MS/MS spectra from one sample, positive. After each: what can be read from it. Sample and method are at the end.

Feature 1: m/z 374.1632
107.086	4.9 (C8H11+)
121.101	4.5 (C9H13+)
123.044	4.9 (C7H7O2+)
145.065	6.8 (C10H9O+)
149.060	9.4 (C9H9O2+)
207.030	5.2
209.045	13.5 (C10H9O5+)
213.058	4.4 (C10H13O3S+)
213.127	11.5 (C15H17O+)
227.179	5.2
241.122	39.4 (C16H17O2+)
242.127	4.9
259.133	50.8 (C16H19O3+)
260.138	7.7
277.143	11.7 (C16H21O4+ loss of CH7NO2S)
293.121	8.0 (C16H21O3S+ loss of CH7NO3)
321.116	39.9 (C17H21O4S+ loss of 2 H2O + NH3)
339.126	100.0 (C17H23O5S+ loss of H2O + NH3)
340.128	6.5
355.263	9.6
357.136	18.7 (C17H25O6S+ loss of NH3)
374.161	14.8 (C17H28NO6S+ (precursor))
C17H28NO6S+; most likely C17H24O6S as [M+NH4]+. No structure assigned. RT = 3.5 min

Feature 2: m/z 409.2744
81.070	8.1 (C6H9+)
95.086	10.9 (C7H11+)
101.060	6.8 (C5H9O2+)
113.097	16.3 (C7H13O+)
119.085	7.8 (C9H11+)
143.085	8.9 (C11H11+)
145.101	7.8 (C11H13+)
155.086	10.0 (C12H11+)
157.101	18.7 (C12H13+)
159.116	8.1 (C12H15+)
169.100	6.8 (C13H13+)
183.117	10.1 (C14H15+)
195.117	11.9 (C15H15+)
209.132	19.2 (C16H17+)
211.147	6.7
223.147	8.9
235.149	10.2 (C18H19+)
249.162	7.1
251.179	23.6 (C19H23+)
279.209	6.5
363.268	23.2 (C26H35O+ loss of CH2O2)
409.272	100.0 (C27H37O3+ (precursor))
Composition C27H37O3+; not identified further. RT = 3.5 min

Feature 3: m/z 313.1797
81.071	9.3 (C6H9+)
105.070	7.0 (C8H9+)
107.086	7.6 (C8H11+)
111.044	11.4 (C6H7O2+)
125.060	6.8 (C7H9O2+)
133.101	6.5 (C10H13+)
143.086	6.6 (C11H11+)
145.101	12.9 (C11H13+)
181.101	7.1 (C14H13+)
183.117	12.3 (C14H15+)
189.127	34.2 (C13H17O+)
207.117	21.1 (C16H15+)
209.132	10.3 (C16H17+)
221.133	19.5 (C17H17+ loss of C3H8O3)
249.164	95.0 (C19H21+ loss of CH2O2 + H2O)
250.168	7.9
251.180	8.0 (C19H23+ loss of CH2O3)
267.174	64.9 (C19H23O+ loss of CH2O2)
268.178	6.6
277.160	8.2 (C20H21O+ loss of 2 H2O)
295.170	29.3 (C20H23O2+ loss of H2O)
313.181	100.0 (C20H25O3+ (precursor))
Composition C20H25O3+; not identified further. RT = 3.5 min

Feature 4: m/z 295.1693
55.055	8.1 (C4H7+)
67.055	9.7 (C5H7+)
69.071	11.6 (C5H9+)
81.071	14.2 (C6H9+)
85.065	8.9 (C5H9O+)
93.071	13.7 (C7H9+)
95.086	9.1 (C7H11+)
105.070	12.9 (C8H9+)
107.086	8.0 (C8H11+)
121.101	11.5 (C9H13+)
135.117	8.5 (C10H15+)
151.111	8.7 (C10H15O+)
159.117	9.6 (C12H15+)
181.102	10.3 (C14H13+)
193.102	9.3 (C15H13+)
207.117	14.8 (C16H15+ loss of C4H8O2)
209.132	13.5 (C16H17+ loss of C4H6O2)
249.164	100.0 (C19H21+ loss of CH2O2)
250.169	12.2
267.138	14.8 (C18H19O2+ loss of C2H4)
277.142	21.9
295.170	43.9 (C20H23O2+ (precursor))
Composition C20H23O2+; not identified further. RT = 3.5 min

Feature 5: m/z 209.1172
67.055	15.9 (C5H7+)
79.055	12.7 (C6H7+)
81.071	26.7 (C6H9+)
83.050	21.3 (C5H7O+)
91.055	12.8
93.070	25.0 (C7H9+)
95.086	11.3 (C7H11+)
105.070	12.1 (C8H9+)
107.086	18.4 (C8H11+)
109.102	12.9 (C8H13+)
111.044	31.5 (C6H7O2+ loss of C6H10O)
111.081	22.8 (C7H11O+ loss of C5H6O2)
121.065	13.1 (C8H9O+ loss of C4H8O2)
131.086	20.6 (C10H11+ loss of C2H6O3)
135.117	18.0 (C10H15+ loss of C2H2O3)
145.101	26.3
149.096	47.2 (C10H13O+ loss of C2H4O2)
163.112	45.8 (C11H15O+ loss of CH2O2)
173.096	21.7 (C12H13O+ loss of 2 H2O)
181.122	16.6
191.107	83.5 (C12H15O2+ loss of H2O)
209.116	100.0 (C12H17O3+ (precursor))
Level 3: related to the [M+H-H2O]+ ion of 5-(6-Methyl-6-hydroxyheptyl)furan-2(5H)-one, CC(C)(O)CCCCCC1C=CC(=O)O1, with +O -H2 (+13.9793 Da). (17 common, 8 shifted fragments) That gives C12H17O3+. The scaffold is a hypothesis. RT = 3.5 min

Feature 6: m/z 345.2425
81.070	12.7 (C6H9+)
93.070	7.7 (C7H9+)
95.086	10.6 (C7H11+)
105.070	8.8 (C8H9+)
107.086	11.8 (C8H11+)
119.086	7.6 (C9H11+)
121.102	10.6 (C9H13+)
133.101	9.1 (C10H13+)
135.117	6.9 (C10H15+)
145.101	10.3 (C11H13+)
147.117	11.5 (C11H15+)
157.102	5.8 (C12H13+)
159.117	13.0 (C12H15+)
161.133	15.7 (C12H17+)
173.132	8.9 (C13H17+)
253.195	33.4
271.205	10.2
281.226	10.0 (C21H29+ loss of CH2O2 + H2O)
299.236	8.9
309.221	7.2 (C22H29O+ loss of 2 H2O)
327.232	36.8 (C22H31O2+ loss of H2O)
345.242	100.0 (C22H33O3+ (precursor))
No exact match. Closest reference: Deoxycholic acid, CC(CCC(=O)O)C1CCC2C3CCC4CC(O)CCC4(C)C3CC(O)C12C ([M+H-H2O]+ 375.2894), shifted by -30.0470 (-C2H6). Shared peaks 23, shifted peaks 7. That gives C22H33O3+. The scaffold is a hypothesis. RT = 3.5 min

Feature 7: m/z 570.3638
72.045	35.5 (C3H6NO+)
84.045	5.1 (C4H6NO+)
96.045	28.9 (C5H6NO+)
98.061	7.3 (C5H8NO+)
126.055	19.6 (C6H8NO2+)
144.066	21.2 (C6H10NO3+)
162.076	100.0 (C6H12NO4+)
570.366	4.6 (C30H52NO9+ (precursor))
Composition C30H52NO9+; not identified further. Likely class: Steroids and steroid derivatives. RT = 3.6 min

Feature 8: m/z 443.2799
81.070	13.0 (C6H9+)
86.097	10.9
93.070	13.3 (C7H9+)
95.086	13.7 (C7H11+)
107.086	19.1 (C8H11+)
109.102	10.6 (C8H13+)
119.086	15.3 (C9H11+)
159.117	16.4 (C12H15+)
169.101	12.9 (C13H13+)
171.117	19.0 (C13H15+)
177.055	11.4 (C10H9O3+)
183.116	10.3 (C14H15+)
185.132	14.9 (C14H17+)
197.132	19.5 (C15H17+)
225.163	12.4
279.210	100.0 (C21H27+)
297.221	61.0 (C21H29O+)
303.211	11.5
397.275	11.4 (C26H37O3+ loss of CH2O2)
407.258	20.8 (C27H35O3+ loss of 2 H2O)
425.268	56.2 (C27H37O4+ loss of H2O)
443.279	84.7 (C27H39O5+ (precursor))
Formula only (level 4): ion C27H39O5+; adduct uncertain. RT = 3.6 min

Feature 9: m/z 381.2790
81.071	12.0 (C6H9+)
95.086	10.0 (C7H11+)
107.086	13.3 (C8H11+)
109.102	10.6 (C8H13+)
119.086	13.7 (C9H11+)
129.091	11.8 (C7H13O2+)
133.101	10.8 (C10H13+)
145.101	9.4 (C11H13+)
157.101	24.3 (C12H13+)
159.117	12.8 (C12H15+)
171.117	10.3 (C13H15+)
183.117	12.8 (C14H15+)
195.117	9.3 (C15H15+)
197.133	11.0 (C15H17+)
209.133	9.0 (C16H17+)
211.149	11.9 (C16H19+)
223.149	11.0 (C17H19+)
249.163	9.4
251.179	12.2 (C19H23+)
335.129	14.8
363.268	18.4 (C26H35O+ loss of H2O)
381.278	100.0 (C26H37O2+ (precursor))
Composition C26H37O2+; not identified further. RT = 3.6 min

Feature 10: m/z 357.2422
81.071	17.5 (C6H9+)
83.086	12.8 (C6H11+)
95.086	16.8 (C7H11+)
105.070	11.8 (C8H9+)
107.086	17.9 (C8H11+)
119.086	9.7 (C9H11+)
133.101	10.0 (C10H13+)
143.087	10.2 (C11H11+)
145.101	11.7 (C11H13+)
159.117	18.4 (C12H15+)
171.117	18.0 (C13H15+)
173.133	10.1 (C13H17+)
185.133	14.3 (C14H17+)
211.148	12.4 (C16H19+)
238.181	29.3
239.184	10.2
257.154	13.4 (C17H21O2+)
279.210	23.3 (C21H27+ loss of C2H6O3)
321.222	11.7 (C23H29O+ loss of 2 H2O)
339.232	79.5 (C23H31O2+ loss of H2O)
340.234	11.2
357.241	100.0 (C23H33O3+ (precursor))
Composition C23H33O3+; not identified further. Likely class: Steroids and steroid derivatives. RT = 3.6 min.
Structure candidates for C23H36O5 [M+H-2H2O]+, most likely first: CC(CC(=O)O)C1CCC2C3C(=O)CC4CC(O)CCC4(C)C3CC(O)C12C (17%) | CC(CCC(=O)O)C1CCC2C3C(O)CC4CC(O)CCC4(C)C3CC3OC312 (14%) | something else (69%)

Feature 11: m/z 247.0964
97.065	10.3 (C6H9O+)
121.029	9.4 (C7H5O2+)
124.087	13.4
131.085	7.1 (C10H11+)
133.029	32.1 (C8H5O2+)
145.102	16.4 (C11H13+)
151.039	100.0 (C8H7O3+ loss of C6H8O)
155.086	10.7 (C12H11+ loss of C2H4O4)
159.116	6.8 (C12H15+ loss of C2O4)
173.097	10.6 (C12H13O+ loss of C2H2O3)
175.112	10.4 (C12H15O+ loss of C2O3)
183.081	9.6 (C13H11O+ loss of CH2O2 + H2O)
187.148	9.5
201.091	70.2 (C13H13O2+ loss of CH2O2)
201.128	8.5
201.164	7.8
211.075	20.9 (C14H11O2+ loss of 2 H2O)
219.101	7.0 (C13H15O3+ loss of CO)
229.086	91.7 (C14H13O3+ loss of H2O)
229.123	7.3
229.158	7.2
247.096	78.9 (C14H15O4+ (precursor))
Composition C14H15O4+; not identified further. RT = 3.6 min

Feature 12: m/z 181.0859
135.081	100.0 (C9H11O+ loss of CH2O2)
136.084	4.5
181.086	29.6 (C10H13O3+ (precursor))
C10H13O3+; most likely C10H12O3 as [M+H]+. No structure assigned. RT = 3.8 min

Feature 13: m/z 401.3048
81.071	13.0 (C6H9+)
93.070	14.1 (C7H9+)
95.086	23.3 (C7H11+)
107.086	23.1 (C8H11+)
109.101	12.5 (C8H13+)
111.081	13.8
113.096	12.4
119.086	15.0 (C9H11+)
129.091	32.4
133.101	16.4 (C10H13+)
145.101	21.8 (C11H13+)
147.116	14.1 (C11H15+)
157.101	13.8 (C12H13+)
159.117	26.1 (C12H15+)
161.132	12.1 (C12H17+)
171.117	16.2 (C13H15+)
197.132	11.9 (C15H17+)
199.148	13.7 (C15H19+)
213.164	15.9 (C16H21+)
365.286	11.4
383.296	60.9 (C26H39O2+ loss of H2O)
401.307	100.0 (C26H41O3+ (precursor))
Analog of 9-acetyl-17-hydroxy-10,14-dimethyl-20-oxahexacyclo[11.9.0.0<2,10>.0<4,9>.0<14, 19>.0<19,21>]docosane (CC(=O)C12CCCCC1CC1C3CC4OC45CC(O)CCC5(C)C3CCC12C); mass difference +14.0157, +CH2. (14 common, 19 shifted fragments) That gives C26H40O3 ([M+H]+). Treat the relationship as a lead only. RT = 3.8 min

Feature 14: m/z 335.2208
81.070	32.6 (C6H9+)
93.070	61.8 (C7H9+)
95.086	53.7 (C7H11+)
107.086	44.2 (C8H11+)
121.101	45.0 (C9H13+)
131.086	28.8 (C10H11+)
135.117	85.8 (C10H15+)
137.096	27.0 (C9H13O+)
145.101	30.3 (C11H13+)
149.132	27.2 (C11H17+)
157.101	24.1 (C12H13+)
171.117	28.2 (C13H15+)
181.122	25.4 (C11H17O2+)
209.133	26.5
210.113	31.0
253.158	39.5 (C18H21O+ loss of C2H10O3)
253.196	38.0 (C19H25+ loss of CH6O4)
271.205	100.0 (C19H27O+ loss of CH2O2 + H2O)
279.175	25.8
289.216	64.8 (C19H29O2+ loss of CH2O2)
299.200	35.5 (C20H27O2+ loss of 2 H2O)
317.214	33.3
Composition C20H31O4+; not identified further. RT = 3.9 min

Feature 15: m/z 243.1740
56.966	12.0
81.070	14.2 (C6H9+)
93.070	9.5 (C7H9+)
95.086	14.8 (C7H11+)
119.086	11.8 (C9H11+)
121.065	9.0 (C8H9O+)
133.101	34.9 (C10H13+)
145.101	17.7 (C11H13+ loss of C6H10O)
147.117	13.2 (C11H15+ loss of C6H8O)
159.117	100.0 (C12H15+ loss of C5H8O)
161.096	10.4 (C11H13O+ loss of C6H10)
169.101	12.5 (C13H13+ loss of C4H10O)
173.132	9.7 (C13H17+ loss of C4H6O)
183.117	11.7 (C14H15+ loss of C3H8O)
185.133	11.1 (C14H17+ loss of C3H6O)
197.132	17.8 (C15H17+ loss of C2H6O)
215.180	71.8 (C16H23+ loss of CO)
223.116	23.0
225.164	33.0 (C17H21+ loss of H2O)
232.122	15.5
241.127	9.3
243.174	86.8 (C17H23O+ (precursor))
Composition C17H23O+; not identified further. RT = 3.9 min

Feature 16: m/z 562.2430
167.070	29.9 (C9H11O3+)
181.085	10.2 (C10H13O3+)
338.138	6.0 (C20H20NO4+)
347.151	4.5
353.162	11.6 (C21H23NO4+•)
363.146	9.4 (C22H21NO4+•)
376.154	37.3 (C23H22NO4+)
377.160	11.1
378.169	15.4 (C20H26O7+•)
380.149	7.3 (C22H22NO5+)
390.170	4.7 (C24H24NO4+)
485.184	19.3 (C29H27NO6+•)
514.186	6.9 (C30H28NO7+ loss of C2H8O)
516.201	65.7 (C30H30NO7+ loss of C2H6O)
517.208	12.2
528.202	6.1 (C31H30NO7+ loss of CH6O)
529.209	32.9 (C31H31NO7+•)
530.211	6.7
544.233	16.9 (C32H34NO7+ loss of H2O)
547.220	30.8 (C31H33NO8+•)
548.223	6.1
562.244	100.0 (C32H36NO8+ (precursor))
Formula only (level 4): ion C32H36NO8+; adduct uncertain. RT = 4.0 min

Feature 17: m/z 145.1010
91.055	13.2 (C7H7+ loss of C4H6)
97.008	2.5
105.070	11.1 (C8H9+ loss of C3H4)
115.054	3.4 (C9H7+ loss of C2H6)
117.070	55.2 (C9H9+ loss of C2H4)
121.966	2.3
122.019	28.7
130.078	8.0 (C10H10+•)
143.085	5.0
145.101	100.0 (C11H13+ (precursor))
Composition C11H13+; not identified further. RT = 4.0 min

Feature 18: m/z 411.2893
81.070	35.7 (C6H9+)
93.070	16.1 (C7H9+)
95.086	18.6 (C7H11+)
105.070	18.5 (C8H9+)
109.101	13.7 (C8H13+)
121.101	13.8 (C9H13+)
131.085	15.6 (C10H11+)
133.101	14.6 (C10H13+)
135.117	13.9 (C10H15+)
145.101	18.8 (C11H13+)
147.117	17.7 (C11H15+)
157.101	52.1 (C12H13+)
159.117	28.9 (C12H15+)
171.117	17.2 (C13H15+)
183.117	19.5 (C14H15+)
185.132	12.6 (C14H17+)
197.132	24.7 (C15H17+)
211.148	22.5 (C16H19+)
225.164	15.1 (C17H21+)
253.195	19.0 (C19H25+)
393.279	17.9 (C27H37O2+ loss of H2O)
411.290	100.0 (C27H39O3+ (precursor))
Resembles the [M+H-H2O]+ spectrum of Iloprost (CC#CCC(C)C(O)C=CC1C(O)CC2CC(=CCCCC(=O)O)CC21, m/z 343.2268); the precursor differs by +C5H8. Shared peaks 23, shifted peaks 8. Ion formula C27H39O3+. The link is tentative. RT = 4.0 min

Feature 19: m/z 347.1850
81.070	5.2 (C6H9+)
95.086	4.3 (C7H11+)
107.086	8.9 (C8H11+)
131.086	4.7 (C10H11+)
145.101	6.7 (C11H13+)
159.080	12.4 (C11H11O+)
161.059	9.7 (C10H9O2+)
201.091	100.0 (C13H13O2+)
202.093	6.0
213.091	9.2 (C14H13O2+)
219.101	5.9
227.106	10.8 (C15H15O2+)
237.164	7.1 (C18H21+)
254.198	6.7
265.158	5.8 (C19H21O+ loss of CH6O4)
283.169	19.0 (C19H23O2+ loss of CH2O2 + H2O)
301.180	5.3 (C19H25O3+ loss of CH2O2)
328.235	9.0
329.175	63.1 (C20H25O4+ loss of H2O)
329.210	5.7
330.177	5.7
347.184	25.4 (C20H27O5+ (precursor))
Composition C20H27O5+; not identified further. Likely class: Prenol lipids. RT = 4.0 min

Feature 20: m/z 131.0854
71.930	1.9
72.938	4.5
84.081	2.7
87.004	3.0
90.948	1.8
91.055	44.0 (C7H7+ loss of C3H4)
92.058	2.1
103.055	4.2 (C8H7+ loss of C2H4)
107.951	2.1
113.964	3.4
115.054	2.8 (C9H7+ loss of CH4)
116.062	9.3 (C9H8+•)
122.019	4.6
125.961	3.7
129.070	10.5
131.086	100.0 (C10H11+ (precursor))
Composition C10H11+; not identified further. RT = 4.0 min

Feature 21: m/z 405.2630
81.071	22.5
93.070	18.9 (C7H9+)
95.086	27.9 (C7H11+)
105.070	19.6 (C8H9+)
107.086	22.7 (C8H11+)
119.086	23.0 (C9H11+)
121.101	19.1 (C9H13+)
133.101	15.6 (C10H13+)
145.101	26.3 (C11H13+)
147.117	18.7 (C11H15+)
157.101	27.5 (C12H13+)
159.117	21.3 (C12H15+)
199.148	18.6 (C15H19+)
209.133	28.4 (C16H17+)
227.142	20.9
245.153	17.7
323.236	21.1 (C23H31O+ loss of CH6O4)
333.221	52.5 (C24H29O+ loss of H8O4)
351.232	100.0 (C24H31O2+ loss of 3 H2O)
369.242	72.7 (C24H33O3+ loss of 2 H2O)
387.253	72.5 (C24H35O4+ loss of H2O)
405.261	63.1 (C24H37O5+ (precursor))
Formula C24H36O5, ion [M+H]+. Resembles 3a-7,12-diketo-cholanic-acid (CC(CCC(=O)O)C1CCC2C3C(=O)CC4CC(O)CCC4(C)C3CC(=O)C12C) but not peak for peak; possibly an isomer. RT = 4.0 min

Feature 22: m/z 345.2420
81.070	13.4 (C6H9+)
105.070	11.4 (C8H9+)
107.086	15.5 (C8H11+)
109.101	11.5 (C8H13+)
119.086	10.5 (C9H11+)
121.101	18.3 (C9H13+)
133.101	15.1 (C10H13+)
135.117	12.2 (C10H15+)
145.101	17.8 (C11H13+)
147.117	27.8 (C11H15+)
159.117	41.8 (C12H15+)
161.132	31.7 (C12H17+)
173.132	22.4 (C13H17+)
253.195	74.8 (C19H25+ loss of C3H8O3)
254.200	10.4
271.205	21.6 (C19H27O+ loss of C3H6O2)
281.226	19.3 (C21H29+ loss of CH2O2 + H2O)
299.237	20.1 (C21H31O+ loss of CH2O2)
309.220	14.6
327.232	100.0 (C22H31O2+ loss of H2O)
328.234	10.5
345.242	32.7 (C22H33O3+ (precursor))
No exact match. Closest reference: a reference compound, CC1(C(=O)O)CCCC2(C)C1CCC13CC(CCC21)C1(CO)OC31 ([M+H-H2O]+ 317.2111), shifted by +28.0313 (+C2H4). (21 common, 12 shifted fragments) Ion formula C22H33O3+. Treat the relationship as a lead only. RT = 4.0 min

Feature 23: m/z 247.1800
55.055	6.3 (C4H7+)
83.086	13.6 (C6H11+)
121.089	6.3
122.097	100.0 (C8H12N+)
126.091	16.4 (C7H12NO+)
187.112	6.2 (C13H15O+ loss of C2H8N2)
201.127	5.0 (C14H17O+ loss of CH6N2)
229.122	7.2
247.181	37.7 (C15H23N2O+ (precursor))
Composition C15H23N2O+; not identified further. RT = 4.1 min

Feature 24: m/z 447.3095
81.070	14.7 (C6H9+)
93.070	12.9 (C7H9+)
95.086	26.0 (C7H11+)
107.086	16.5 (C8H11+)
109.102	13.4 (C8H13+)
113.096	30.3 (C7H13O+)
121.101	13.6 (C9H13+)
140.068	73.8
145.101	18.8 (C11H13+)
147.117	21.2 (C11H15+)
157.101	12.1 (C12H13+)
159.117	22.6 (C12H15+)
171.117	12.4 (C13H15+)
211.149	11.3 (C16H19+)
225.164	11.0 (C17H21+)
253.195	24.8 (C19H25+)
365.284	29.7 (C26H37O+ loss of CH6O4)
383.294	24.3 (C26H39O2+ loss of CH2O2 + H2O)
411.289	100.0 (C27H39O3+ loss of 2 H2O)
412.292	13.7
429.300	92.7 (C27H41O4+ loss of H2O)
430.304	12.0
Composition C27H43O5+; not identified further. RT = 4.1 min

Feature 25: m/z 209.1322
56.966	5.0
141.069	2.2 (C11H9+ loss of C5H8)
153.070	3.0 (C12H9+ loss of C4H8)
165.070	4.4 (C13H9+ loss of C3H8)
167.085	51.5 (C13H11+ loss of C3H6)
168.089	2.5
179.085	6.0 (C14H11+ loss of C2H6)
180.093	9.1 (C14H12+•)
181.101	13.5 (C14H13+ loss of C2H4)
194.109	10.3 (C15H14+•)
209.132	100.0 (C16H17+ (precursor))
Composition C16H17+; not identified further. RT = 4.1 min

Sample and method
Species: Rattus norvegicus
MS platform: Q Exactive
Method: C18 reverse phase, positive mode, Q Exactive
Treatment: control diet
Strain: Sprague Dawley
Time: time point 2
Extract: methanol-water methanol-water (1:1)
Material: feces
Latitude and longitude as deposited: 42.06 N, 87.67 W
Title: ONR Primary - Stool and Plasma
Keywords: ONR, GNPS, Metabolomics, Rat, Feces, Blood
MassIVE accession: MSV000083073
